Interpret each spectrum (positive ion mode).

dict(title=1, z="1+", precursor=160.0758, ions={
    118.0637: (999, "C8H8N+ (C2H2O lost)"),
    144.0370: 390,
    91.0569: 312,
    117.0604: 245,
    116.0473: (238, "C8H6N+ (C2H4O lost)"),
    130.0669: 194,
    89.0365: (154, "C7H5+ (C3H5NO lost)"),
    119.0657: 135,
    102.0349: (103, "C7H4N+ (C3H6O lost)"),
    142.0673: 89,
    95.0332: 84,
    115.0533: (84, "C9H7+ (CH3NO lost)"),
    120.0414: 78,
    90.0356: 74,
    108.0412: 65,
    105.0556: 61,
    145.0434: 61,
    92.0474: (57, "C6H6N+ (C4H4O lost)"),
    128.0466: 51,
    135.0649: 51,
    90.9270: 40,
    91.9005: 30
})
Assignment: Likely formula C10H9NO ([M+H]+, ion C10H10NO+). tR 423 s.

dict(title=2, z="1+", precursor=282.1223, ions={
    265.0967: (999, "C16H13N2O2+ (NH3 lost)"),
    266.1002: 291,
    282.1228: (121, "precursor"),
    267.1059: 35,
    115.0521: 28,
    182.0799: 18,
    154.0601: 15,
    280.1713: 15,
    168.0572: 14,
    142.0687: 14,
    155.0730: 12,
    121.0534: 12
})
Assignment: Composition C16H16N3O2+; not identified further. tR 374 s.

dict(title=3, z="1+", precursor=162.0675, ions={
    120.0554: (999, "C6H6N3+ (C2H2O lost)"),
    93.0414: 104,
    121.0575: 102,
    144.0516: 69,
    105.0731: 49,
    162.0699: 48,
    118.0387: (45, "C6H4N3+ (C2H4O lost)"),
    122.0592: 23,
    94.0405: 21,
    109.0252: 14,
    145.0567: 13,
    104.0199: 13,
    117.0541: 13,
    100.0690: 12,
    111.0537: 12,
    128.0461: 11,
    91.0290: 10
})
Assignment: Likely formula C8H7N3O ([M+H]+, ion C8H8N3O+). tR 250 s.
Chance of each structure for C8H7N3O [M+H]+: 4-Acetylimidazo[4,5-c]pyridine, CC(=O)c1nccc2nc[nH]c12, p=0.13 | 1-(7H-pyrrolo[2,3-d]pyrimidin-2-yl)ethanone, CC(=O)c1ncc2cc[nH]c2n1, p=0.06 | something else, p=0.81

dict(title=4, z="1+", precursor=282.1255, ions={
    265.0976: (999, "C16H13N2O2+ (NH3 lost)"),
    266.0999: 202,
    282.1243: (137, "precursor"),
    267.1026: 30,
    182.0861: 29,
    181.0747: 22,
    140.0446: 20,
    130.0603: 17,
    115.0580: 17,
    123.0800: 16,
    264.9431: 14,
    107.0540: 14,
    109.0773: 12,
    280.1405: 11,
    155.0842: 11,
    209.1084: 10,
    263.1243: 10
})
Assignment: Composition C16H16N3O2+; not identified further. tR 372 s.

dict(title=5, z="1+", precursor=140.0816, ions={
    122.0689: (999, "C6H8N3+ (H2O lost)"),
    110.0565: 260,
    96.0399: 182,
    123.0961: 88
})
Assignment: Likely formula C6H9N3O ([M+H]+, ion C6H10N3O+). tR 117 s.
Chance of each structure for C6H9N3O [M+H]+: 4-Amino-5-hydroxymethyl-2-methylpyrimidine, Cc1ncc(CO)c(=N)[nH]1, p=0.41 | Nc1ccc(CO)c(N)n1 (in silico), p=0.04 | something else, p=0.55

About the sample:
Organism: Bacteria (unidentified marine isolate)
Acquired on: micrOTOF-Q II
Method: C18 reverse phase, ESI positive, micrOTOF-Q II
Material: bacterial culture extract
Medium: A1 liquid medium
Extract: ethyl acetate
Insecticidal activity class: C
Dataset: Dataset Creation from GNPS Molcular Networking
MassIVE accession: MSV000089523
